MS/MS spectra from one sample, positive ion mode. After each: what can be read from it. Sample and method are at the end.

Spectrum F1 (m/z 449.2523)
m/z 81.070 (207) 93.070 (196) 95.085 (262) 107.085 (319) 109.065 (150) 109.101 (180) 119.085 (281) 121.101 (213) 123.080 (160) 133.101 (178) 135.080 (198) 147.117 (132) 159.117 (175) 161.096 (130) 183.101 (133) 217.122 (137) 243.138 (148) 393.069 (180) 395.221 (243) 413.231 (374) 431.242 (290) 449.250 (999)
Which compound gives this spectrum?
Composition C25H37O7+; not identified further. Retention 283 s.
Peaks: 81.070: C6H9+; 93.070: C7H9+; 95.085: C7H11+; 107.085: C8H11+; 109.065: C7H9O+; 109.101: C8H13+; 119.085: C9H11+; 121.101: C9H13+; 123.080: C8H11O+; 133.101: C10H13+; 135.080: C9H11O+; 147.117: C11H15+; 159.117: C12H15+; 161.096: C11H13O+; 183.101: C10H15O3+; 217.122: C14H17O2+; 243.138: C16H19O2+; 395.221: C25H31O4+; 413.231: C25H33O5+; 431.242: C25H35O6+; 449.250: C25H37O7+ precursor

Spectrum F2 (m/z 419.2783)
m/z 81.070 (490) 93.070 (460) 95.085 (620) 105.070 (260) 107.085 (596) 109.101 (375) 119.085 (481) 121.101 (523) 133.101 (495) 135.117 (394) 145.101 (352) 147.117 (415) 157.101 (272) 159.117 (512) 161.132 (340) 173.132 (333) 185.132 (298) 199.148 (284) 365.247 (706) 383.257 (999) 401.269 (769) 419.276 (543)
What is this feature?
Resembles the [M+H-H2O]+ spectrum of cholic acid (CC(CCC(=O)O)C1CCC2C3C(O)CC4CC(O)CCC4(C)C3CC(O)C12C, m/z 391.2843); the precursor differs by +CO. (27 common, 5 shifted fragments) That gives C25H39O5+. The link is tentative. Retention 287 s.
Peaks: 81.070: C6H9+; 93.070: C7H9+; 95.085: C7H11+; 105.070: C8H9+; 107.085: C8H11+; 109.101: C8H13+; 119.085: C9H11+; 121.101: C9H13+; 133.101: C10H13+; 135.117: C10H15+; 145.101: C11H13+; 147.117: C11H15+; 157.101: C12H13+; 159.117: C12H15+; 161.132: C12H17+; 173.132: C13H17+; 185.132: C14H17+; 199.148: C15H19+; 365.247: C25H33O2+; 383.257: C25H35O3+; 401.269: C25H37O4+; 419.276: C25H39O5+ precursor

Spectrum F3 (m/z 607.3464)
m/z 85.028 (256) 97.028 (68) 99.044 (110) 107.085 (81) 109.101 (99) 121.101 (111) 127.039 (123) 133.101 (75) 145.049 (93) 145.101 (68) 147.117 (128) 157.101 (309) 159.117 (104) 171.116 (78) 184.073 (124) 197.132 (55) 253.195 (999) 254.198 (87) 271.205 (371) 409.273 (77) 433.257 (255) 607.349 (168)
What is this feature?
Composition C33H51O10+; not identified further. Likely class: Steroids and steroid derivatives. Retention 300 s.
Peaks: 85.028: C4H5O2+; 97.028: C5H5O2+; 99.044: C5H7O2+; 107.085: C8H11+; 109.101: C8H13+; 121.101: C9H13+; 127.039: C6H7O3+; 133.101: C10H13+; 145.049: C6H9O4+; 145.101: C11H13+; 147.117: C11H15+; 157.101: C12H13+; 159.117: C12H15+; 171.116: C13H15+; 184.073: C9H12O4+•; 197.132: C15H17+; 253.195: C19H25+; 271.205: C19H27O+; 409.273: C27H37O3+; 433.257: C25H37O6+; 607.349: C33H51O10+ precursor

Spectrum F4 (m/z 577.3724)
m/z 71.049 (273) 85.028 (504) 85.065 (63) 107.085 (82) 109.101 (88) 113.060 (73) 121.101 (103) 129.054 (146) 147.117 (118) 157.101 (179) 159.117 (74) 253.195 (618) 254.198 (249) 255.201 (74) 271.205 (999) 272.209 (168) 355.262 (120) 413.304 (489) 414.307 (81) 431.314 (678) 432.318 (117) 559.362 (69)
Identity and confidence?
Ion C33H53O8+, likely [M+H]+ of C33H52O8; structure open. Likely class: Steroids and steroid derivatives. Retention 304 s.
Peaks: 71.049: C4H7O+; 85.028: C4H5O2+; 85.065: C5H9O+; 107.085: C8H11+; 109.101: C8H13+; 113.060: C6H9O2+; 121.101: C9H13+; 129.054: C6H9O3+; 147.117: C11H15+; 157.101: C12H13+; 159.117: C12H15+; 253.195: C19H25+; 271.205: C19H27O+; 355.262: C24H35O2+; 413.304: C27H41O3+; 431.314: C27H43O4+; 559.362: C33H51O7+

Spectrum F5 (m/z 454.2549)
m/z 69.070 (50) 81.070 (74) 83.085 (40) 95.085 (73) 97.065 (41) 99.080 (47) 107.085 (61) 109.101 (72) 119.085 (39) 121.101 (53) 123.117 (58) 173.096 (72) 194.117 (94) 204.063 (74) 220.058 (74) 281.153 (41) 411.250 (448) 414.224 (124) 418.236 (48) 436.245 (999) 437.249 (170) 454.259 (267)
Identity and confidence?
Ion C25H37NNaO5+, likely [M+Na]+ of C25H37NO5; structure open. Retention 323 s.
Peaks: 69.070: C5H9+; 81.070: C6H9+; 95.085: C7H11+; 97.065: C6H9O+; 99.080: C6H11O+; 107.085: C8H11+; 109.101: C8H13+; 121.101: C9H13+; 123.117: C9H15+; 173.096: C12H13O+; 194.117: C11H16NO2+; 204.063: C9H11NNaO3+; 220.058: C9H11NNaO4+; 281.153: C19H21O2+; 411.250: C24H36NaO4+; 414.224: C22H33NNaO5+; 436.245: C25H35NNaO4+; 454.259: C25H37NNaO5+ precursor

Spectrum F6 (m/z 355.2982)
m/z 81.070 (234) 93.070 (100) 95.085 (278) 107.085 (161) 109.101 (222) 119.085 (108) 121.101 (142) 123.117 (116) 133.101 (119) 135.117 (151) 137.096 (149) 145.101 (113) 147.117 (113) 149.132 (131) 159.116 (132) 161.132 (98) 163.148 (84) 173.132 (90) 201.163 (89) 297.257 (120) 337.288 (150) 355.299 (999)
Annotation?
Level 3: related to the [M+H-H2O]+ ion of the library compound, CC(C=O)=CCCC(C)C1CCC(C)C12CC=C(C)C(O)C2, with +C5H8 (+68.0626 Da). (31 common, 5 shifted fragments) Ion formula C25H39O+. The scaffold is a hypothesis. Retention 331 s.
Peaks: 81.070: C6H9+; 93.070: C7H9+; 95.085: C7H11+; 107.085: C8H11+; 109.101: C8H13+; 119.085: C9H11+; 121.101: C9H13+; 123.117: C9H15+; 133.101: C10H13+; 135.117: C10H15+; 145.101: C11H13+; 147.117: C11H15+; 149.132: C11H17+; 159.116: C12H15+; 161.132: C12H17+; 163.148: C12H19+; 173.132: C13H17+; 201.163: C15H21+; 297.257: C22H33+; 337.288: C25H37+; 355.299: C25H39O+ precursor

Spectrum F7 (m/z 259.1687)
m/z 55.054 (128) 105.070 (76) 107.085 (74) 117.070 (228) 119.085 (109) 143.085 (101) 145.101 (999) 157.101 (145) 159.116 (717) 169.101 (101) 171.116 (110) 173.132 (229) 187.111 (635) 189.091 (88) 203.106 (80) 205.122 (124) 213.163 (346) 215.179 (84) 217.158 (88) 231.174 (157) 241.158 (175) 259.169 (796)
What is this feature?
Composition C17H23O2+; not identified further. Retention 335 s.
Peaks: 55.054: C4H7+; 105.070: C8H9+; 107.085: C8H11+; 117.070: C9H9+; 119.085: C9H11+; 143.085: C11H11+; 145.101: C11H13+; 157.101: C12H13+; 159.116: C12H15+; 169.101: C13H13+; 171.116: C13H15+; 173.132: C13H17+; 187.111: C13H15O+; 189.091: C12H13O2+; 203.106: C13H15O2+; 205.122: C13H17O2+; 213.163: C16H21+; 215.179: C16H23+; 217.158: C15H21O+; 231.174: C16H23O+; 241.158: C17H21O+; 259.169: C17H23O2+ precursor

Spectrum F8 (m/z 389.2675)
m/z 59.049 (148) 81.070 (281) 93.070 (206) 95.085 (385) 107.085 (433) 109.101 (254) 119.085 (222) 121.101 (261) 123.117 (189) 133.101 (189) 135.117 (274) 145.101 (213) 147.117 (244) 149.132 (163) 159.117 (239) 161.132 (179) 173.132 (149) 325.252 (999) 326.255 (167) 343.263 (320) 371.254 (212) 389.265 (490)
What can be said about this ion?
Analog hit: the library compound | C=C1CCC2C(C)(C(=O)O)CCCC2(C)C1CCC(=CCO)CO | [M+H-H2O]+ | delta +70.0419 | +C4H6O. 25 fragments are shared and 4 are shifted. That gives C24H37O4+. The scaffold is a hypothesis. Retention 343 s.
Peaks: 81.070: C6H9+; 93.070: C7H9+; 95.085: C7H11+; 107.085: C8H11+; 109.101: C8H13+; 119.085: C9H11+; 121.101: C9H13+; 123.117: C9H15+; 133.101: C10H13+; 135.117: C10H15+; 145.101: C11H13+; 147.117: C11H15+; 149.132: C11H17+; 159.117: C12H15+; 161.132: C12H17+; 173.132: C13H17+; 325.252: C23H33O+; 343.263: C23H35O2+; 389.265: C24H37O4+ precursor

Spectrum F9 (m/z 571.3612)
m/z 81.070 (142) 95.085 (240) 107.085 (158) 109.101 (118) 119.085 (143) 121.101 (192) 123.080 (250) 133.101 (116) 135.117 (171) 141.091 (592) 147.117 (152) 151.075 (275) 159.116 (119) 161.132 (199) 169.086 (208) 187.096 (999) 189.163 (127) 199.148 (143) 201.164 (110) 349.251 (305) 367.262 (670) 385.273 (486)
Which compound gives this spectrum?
Composition C34H51O7+; not identified further. Retention 359 s.
Peaks: 81.070: C6H9+; 95.085: C7H11+; 107.085: C8H11+; 109.101: C8H13+; 119.085: C9H11+; 121.101: C9H13+; 123.080: C8H11O+; 133.101: C10H13+; 135.117: C10H15+; 141.091: C8H13O2+; 147.117: C11H15+; 151.075: C9H11O2+; 159.116: C12H15+; 161.132: C12H17+; 169.086: C9H13O3+; 187.096: C9H15O4+; 189.163: C14H21+; 199.148: C15H19+; 201.164: C15H21+; 349.251: C25H33O+; 367.262: C25H35O2+; 385.273: C25H37O3+

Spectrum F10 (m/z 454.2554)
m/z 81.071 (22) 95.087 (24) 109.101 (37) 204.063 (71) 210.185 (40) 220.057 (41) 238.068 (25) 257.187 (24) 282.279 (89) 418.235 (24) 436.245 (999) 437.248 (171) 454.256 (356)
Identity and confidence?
Ion C25H37NNaO5+, likely [M+Na]+ of C25H37NO5; structure open. Retention 363 s.
Peaks: 204.063: C9H11NNaO3+; 210.185: C13H24NO+; 220.057: C9H11NNaO4+; 436.245: C25H35NNaO4+; 454.256: C25H37NNaO5+ precursor

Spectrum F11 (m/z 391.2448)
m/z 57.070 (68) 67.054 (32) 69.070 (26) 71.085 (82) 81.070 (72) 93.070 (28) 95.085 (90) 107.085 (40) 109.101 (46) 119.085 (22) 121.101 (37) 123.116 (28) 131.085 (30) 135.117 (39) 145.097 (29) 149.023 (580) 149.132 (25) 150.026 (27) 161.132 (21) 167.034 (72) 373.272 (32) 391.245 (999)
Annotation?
Ion C21H36NaO5+, likely [M+Na]+ of C21H36O5; structure open. Retention 371 s.
Peaks: 57.070: C4H9+; 67.054: C5H7+; 69.070: C5H9+; 71.085: C5H11+; 81.070: C6H9+; 93.070: C7H9+; 95.085: C7H11+; 107.085: C8H11+; 109.101: C8H13+; 121.101: C9H13+; 123.116: C9H15+; 131.085: C10H11+; 135.117: C10H15+; 149.023: C8H5O3+; 149.132: C11H17+; 167.034: C8H7O4+; 391.245: C21H36NaO5+ precursor

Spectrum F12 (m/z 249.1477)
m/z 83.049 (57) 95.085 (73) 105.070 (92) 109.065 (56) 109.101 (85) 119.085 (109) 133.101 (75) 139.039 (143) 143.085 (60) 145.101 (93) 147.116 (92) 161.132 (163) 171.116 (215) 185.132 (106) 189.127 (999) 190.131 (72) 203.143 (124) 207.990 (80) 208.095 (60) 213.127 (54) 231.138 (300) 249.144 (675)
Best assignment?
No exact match. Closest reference: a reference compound, CC1C(=O)OC2C1CCC1(C)C(=O)C(=O)C(O)C(C)C21 ([M+H]+ 281.1384), shifted by -31.9898 (-O2). (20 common, 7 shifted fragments) So [M+H]+ of C15H20O3. Treat the relationship as a lead only. Retention 375 s.
Peaks: 83.049: C5H7O+; 105.070: C8H9+; 109.065: C7H9O+; 119.085: C9H11+; 133.101: C10H13+; 143.085: C11H11+; 145.101: C11H13+; 147.116: C11H15+; 161.132: C12H17+; 171.116: C13H15+; 185.132: C14H17+; 189.127: C13H17O+; 203.143: C14H19O+; 213.127: C15H17O+; 231.138: C15H19O2+

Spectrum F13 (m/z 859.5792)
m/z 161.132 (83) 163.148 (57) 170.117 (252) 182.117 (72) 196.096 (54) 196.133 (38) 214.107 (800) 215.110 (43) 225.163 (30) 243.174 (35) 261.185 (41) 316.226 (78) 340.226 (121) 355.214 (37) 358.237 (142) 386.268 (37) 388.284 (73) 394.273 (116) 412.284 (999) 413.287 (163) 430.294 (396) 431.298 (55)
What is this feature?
Composition C52H79N2O8+; not identified further. This ion alone may not settle the call. Retention 384 s.
Peaks: 161.132: C12H17+; 163.148: C12H19+; 170.117: C9H16NO2+; 182.117: C10H16NO2+; 196.096: C10H14NO3+; 214.107: C10H16NO4+; 261.185: C17H25O2+; 316.226: C20H30NO2+; 340.226: C22H30NO2+; 358.237: C22H32NO3+; 388.284: C24H38NO3+; 394.273: C26H36NO2+; 412.284: C26H38NO3+; 430.294: C26H40NO4+

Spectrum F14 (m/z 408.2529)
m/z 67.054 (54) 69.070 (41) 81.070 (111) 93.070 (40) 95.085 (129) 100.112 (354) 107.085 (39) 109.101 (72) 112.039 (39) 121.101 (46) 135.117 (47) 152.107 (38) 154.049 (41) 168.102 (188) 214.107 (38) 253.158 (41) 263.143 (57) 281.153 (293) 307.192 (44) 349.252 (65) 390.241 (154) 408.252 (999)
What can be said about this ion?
Precursor ion composition C26H34NO3+; no structure assigned. Retention 389 s.
Peaks: 67.054: C5H7+; 69.070: C5H9+; 81.070: C6H9+; 93.070: C7H9+; 95.085: C7H11+; 100.112: C6H14N+; 107.085: C8H11+; 109.101: C8H13+; 112.039: C5H6NO2+; 121.101: C9H13+; 135.117: C10H15+; 152.107: C9H14NO+; 154.049: C7H8NO3+; 168.102: C9H14NO2+; 253.158: C18H21O+; 263.143: C19H19O+; 281.153: C19H21O2+; 307.192: C21H25NO+•; 349.252: C25H33O+; 390.241: C26H32NO2+; 408.252: C26H34NO3+ precursor

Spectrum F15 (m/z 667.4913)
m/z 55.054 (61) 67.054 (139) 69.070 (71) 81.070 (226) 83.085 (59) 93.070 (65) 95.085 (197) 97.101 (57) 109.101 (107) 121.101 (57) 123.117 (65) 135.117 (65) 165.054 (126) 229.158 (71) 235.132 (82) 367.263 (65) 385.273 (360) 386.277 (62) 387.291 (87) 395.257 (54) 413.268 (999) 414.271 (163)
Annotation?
Formula only (level 4): C42H66O6, [M+H]+. Retention 392 s.
Peaks: 55.054: C4H7+; 67.054: C5H7+; 69.070: C5H9+; 81.070: C6H9+; 83.085: C6H11+; 93.070: C7H9+; 95.085: C7H11+; 97.101: C7H13+; 109.101: C8H13+; 121.101: C9H13+; 123.117: C9H15+; 135.117: C10H15+; 165.054: C9H9O3+; 229.158: C16H21O+; 235.132: C14H19O3+; 367.263: C25H35O2+; 385.273: C25H37O3+; 395.257: C26H35O3+; 413.268: C26H37O4+

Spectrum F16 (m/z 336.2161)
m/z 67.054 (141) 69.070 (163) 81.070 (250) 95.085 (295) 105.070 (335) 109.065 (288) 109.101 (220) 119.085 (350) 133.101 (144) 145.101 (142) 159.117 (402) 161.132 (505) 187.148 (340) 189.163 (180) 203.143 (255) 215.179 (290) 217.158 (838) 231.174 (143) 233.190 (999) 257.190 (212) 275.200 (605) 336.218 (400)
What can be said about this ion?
Composition C19H30NO4+; not identified further. Retention 393 s.
Peaks: 67.054: C5H7+; 69.070: C5H9+; 81.070: C6H9+; 95.085: C7H11+; 105.070: C8H9+; 109.065: C7H9O+; 109.101: C8H13+; 119.085: C9H11+; 133.101: C10H13+; 145.101: C11H13+; 159.117: C12H15+; 161.132: C12H17+; 187.148: C14H19+; 189.163: C14H21+; 203.143: C14H19O+; 215.179: C16H23+; 217.158: C15H21O+; 231.174: C16H23O+; 233.190: C16H25O+; 257.190: C18H25O+; 275.200: C18H27O2+; 336.218: C19H30NO4+ precursor

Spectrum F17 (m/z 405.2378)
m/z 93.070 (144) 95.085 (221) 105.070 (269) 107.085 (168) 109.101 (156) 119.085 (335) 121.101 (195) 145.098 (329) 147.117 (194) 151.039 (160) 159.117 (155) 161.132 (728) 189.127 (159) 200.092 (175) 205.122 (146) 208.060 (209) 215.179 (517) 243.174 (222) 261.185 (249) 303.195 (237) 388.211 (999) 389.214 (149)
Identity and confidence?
Composition C22H33N2O5+; not identified further. Retention 396 s.
Peaks: 93.070: C7H9+; 95.085: C7H11+; 105.070: C8H9+; 107.085: C8H11+; 109.101: C8H13+; 119.085: C9H11+; 121.101: C9H13+; 145.098: C6H13N2O2+; 147.117: C11H15+; 151.039: C8H7O3+; 159.117: C12H15+; 161.132: C12H17+; 189.127: C13H17O+; 200.092: C9H14NO4+; 205.122: C13H17O2+; 208.060: C10H10NO4+; 215.179: C16H23+; 243.174: C17H23O+; 261.185: C17H25O2+; 303.195: C19H27O3+; 388.211: C22H30NO5+

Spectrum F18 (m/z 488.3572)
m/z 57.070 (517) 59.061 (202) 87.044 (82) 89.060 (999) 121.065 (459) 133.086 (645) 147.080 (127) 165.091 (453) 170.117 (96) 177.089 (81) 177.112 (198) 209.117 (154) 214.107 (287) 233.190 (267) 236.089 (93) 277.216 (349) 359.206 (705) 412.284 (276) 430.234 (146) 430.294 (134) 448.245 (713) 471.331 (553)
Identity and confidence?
Composition C26H50NO7+; not identified further. Likely class: Benzene and substituted derivatives. Retention 401 s.
Peaks: 57.070: C4H9+; 87.044: C4H7O2+; 121.065: C8H9O+; 147.080: C10H11O+; 165.091: C10H13O2+; 170.117: C9H16NO2+; 209.117: C12H17O3+; 214.107: C10H16NO4+; 233.190: C16H25O+; 359.206: C18H31O7+; 471.331: C26H47O7+

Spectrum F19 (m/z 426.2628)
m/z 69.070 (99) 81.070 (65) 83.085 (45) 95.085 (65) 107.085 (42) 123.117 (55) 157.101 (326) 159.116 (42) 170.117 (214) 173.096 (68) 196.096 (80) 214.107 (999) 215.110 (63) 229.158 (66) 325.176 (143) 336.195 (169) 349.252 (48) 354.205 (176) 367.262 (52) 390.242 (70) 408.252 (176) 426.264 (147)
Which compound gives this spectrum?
Level 3: related to the [M+H]+ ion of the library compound, CCC(C)c1c(O)c(C(=O)C2C3C(C)CC(C)CC3C=CC2C2(C)OC2C)c(O)n1C, with -H4 (-4.0313 Da). (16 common, 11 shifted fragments) Ion C26H36NO4+, neutral C26H35NO4. The formula is firmer than the structure. Retention 415 s.
Peaks: 69.070: C5H9+; 81.070: C6H9+; 95.085: C7H11+; 107.085: C8H11+; 157.101: C12H13+; 159.116: C12H15+; 170.117: C9H16NO2+; 196.096: C10H14NO3+; 214.107: C10H16NO4+; 336.195: C22H26NO2+; 354.205: C22H28NO3+; 390.242: C26H32NO2+; 408.252: C26H34NO3+; 426.264: C26H36NO4+ precursor

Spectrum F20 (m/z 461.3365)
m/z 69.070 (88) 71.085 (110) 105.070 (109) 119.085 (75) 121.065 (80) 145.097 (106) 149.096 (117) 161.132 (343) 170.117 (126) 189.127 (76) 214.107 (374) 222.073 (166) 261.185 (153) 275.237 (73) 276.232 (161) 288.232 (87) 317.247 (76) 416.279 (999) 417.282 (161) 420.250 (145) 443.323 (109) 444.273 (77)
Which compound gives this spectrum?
Ion formula probably C27H45N2O4+. Retention 418 s.
Peaks: 69.070: C5H9+; 71.085: C5H11+; 105.070: C8H9+; 119.085: C9H11+; 121.065: C8H9O+; 145.097: C6H13N2O2+; 149.096: C10H13O+; 161.132: C12H17+; 170.117: C9H16NO2+; 189.127: C13H17O+; 214.107: C10H16NO4+; 261.185: C17H25O2+; 275.237: C19H31O+; 276.232: C18H30NO+; 288.232: C19H30NO+; 317.247: C21H33O2+; 416.279: C25H38NO4+

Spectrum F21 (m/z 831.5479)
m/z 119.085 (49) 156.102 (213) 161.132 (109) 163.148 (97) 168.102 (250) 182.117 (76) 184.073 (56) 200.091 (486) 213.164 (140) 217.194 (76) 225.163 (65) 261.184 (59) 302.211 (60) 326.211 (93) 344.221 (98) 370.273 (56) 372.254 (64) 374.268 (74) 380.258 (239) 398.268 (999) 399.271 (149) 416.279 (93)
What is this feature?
Composition C50H75N2O8+; not identified further. This ion alone may not settle the call. Retention 461 s.
Peaks: 119.085: C9H11+; 156.102: C8H14NO2+; 161.132: C12H17+; 163.148: C12H19+; 168.102: C9H14NO2+; 182.117: C10H16NO2+; 200.091: C9H14NO4+; 213.164: C16H21+; 217.194: C16H25+; 225.163: C17H21+; 261.184: C17H25O2+; 302.211: C19H28NO2+; 326.211: C21H28NO2+; 344.221: C21H30NO3+; 370.273: C24H36NO2+; 372.254: C23H34NO3+; 374.268: C23H36NO3+; 380.258: C25H34NO2+; 398.268: C25H36NO3+; 416.279: C25H38NO4+

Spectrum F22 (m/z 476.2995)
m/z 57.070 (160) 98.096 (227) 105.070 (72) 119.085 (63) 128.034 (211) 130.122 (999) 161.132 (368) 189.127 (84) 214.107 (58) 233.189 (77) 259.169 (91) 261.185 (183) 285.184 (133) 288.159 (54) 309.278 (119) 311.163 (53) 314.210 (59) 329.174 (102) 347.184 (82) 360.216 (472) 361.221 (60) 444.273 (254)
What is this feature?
Composition C27H42NO6+; not identified further. Retention 524 s.
Peaks: 57.070: C4H9+; 98.096: C6H12N+; 105.070: C8H9+; 119.085: C9H11+; 128.034: C5H6NO3+; 130.122: C7H16NO+; 161.132: C12H17+; 189.127: C13H17O+; 214.107: C10H16NO4+; 233.189: C16H25O+; 259.169: C17H23O2+; 261.185: C17H25O2+; 285.184: C19H25O2+; 288.159: C17H22NO3+; 309.278: C20H37O2+; 314.210: C20H28NO2+; 329.174: C20H25O4+; 347.184: C20H27O5+; 360.216: C21H30NO4+; 444.273: C26H38NO5+

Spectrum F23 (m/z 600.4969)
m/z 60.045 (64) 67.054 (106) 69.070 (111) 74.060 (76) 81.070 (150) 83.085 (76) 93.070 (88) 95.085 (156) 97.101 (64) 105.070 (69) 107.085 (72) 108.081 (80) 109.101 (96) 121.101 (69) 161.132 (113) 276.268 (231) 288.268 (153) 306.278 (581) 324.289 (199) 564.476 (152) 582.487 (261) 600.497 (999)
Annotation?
Composition C38H66NO4+; not identified further. Retention 530 s.
Peaks: 60.045: C2H6NO+; 67.054: C5H7+; 69.070: C5H9+; 74.060: C3H8NO+; 81.070: C6H9+; 83.085: C6H11+; 93.070: C7H9+; 95.085: C7H11+; 97.101: C7H13+; 105.070: C8H9+; 107.085: C8H11+; 108.081: C7H10N+; 109.101: C8H13+; 121.101: C9H13+; 161.132: C12H17+; 276.268: C19H34N+; 288.268: C20H34N+; 306.278: C20H36NO+; 324.289: C20H38NO2+; 564.476: C38H62NO2+; 582.487: C38H64NO3+; 600.497: C38H66NO4+ precursor

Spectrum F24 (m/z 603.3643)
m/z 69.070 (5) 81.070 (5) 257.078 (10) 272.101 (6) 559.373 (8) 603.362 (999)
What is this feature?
Composition C36H52NaO6+; not identified further. Retention 542 s.
Peaks: 69.070: C5H9+; 81.070: C6H9+; 257.078: C13H14NaO4+; 272.101: C14H17NaO4+•; 603.362: C36H52NaO6+ precursor

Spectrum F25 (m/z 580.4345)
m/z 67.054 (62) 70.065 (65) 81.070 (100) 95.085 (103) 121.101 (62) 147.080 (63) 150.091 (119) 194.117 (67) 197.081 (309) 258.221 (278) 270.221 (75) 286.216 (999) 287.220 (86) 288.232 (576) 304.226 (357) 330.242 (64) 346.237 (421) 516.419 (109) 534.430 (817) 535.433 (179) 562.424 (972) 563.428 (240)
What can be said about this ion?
Ion formula probably C37H58NO4+. Retention 545 s.
Peaks: 67.054: C5H7+; 70.065: C4H8N+; 81.070: C6H9+; 95.085: C7H11+; 121.101: C9H13+; 147.080: C10H11O+; 150.091: C9H12NO+; 194.117: C11H16NO2+; 197.081: C10H13O4+; 258.221: C18H28N+; 270.221: C19H28N+; 286.216: C19H28NO+; 288.232: C19H30NO+; 304.226: C19H30NO2+; 330.242: C21H32NO2+; 346.237: C21H32NO3+; 516.419: C36H54NO+; 534.430: C36H56NO2+; 562.424: C37H56NO3+

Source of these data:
Sample origin: Alternaria
Acquired on: Q Exactive
Run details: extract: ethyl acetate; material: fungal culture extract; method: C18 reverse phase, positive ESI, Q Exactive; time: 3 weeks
Data set: Chemical and Genetic Fungal Diversity
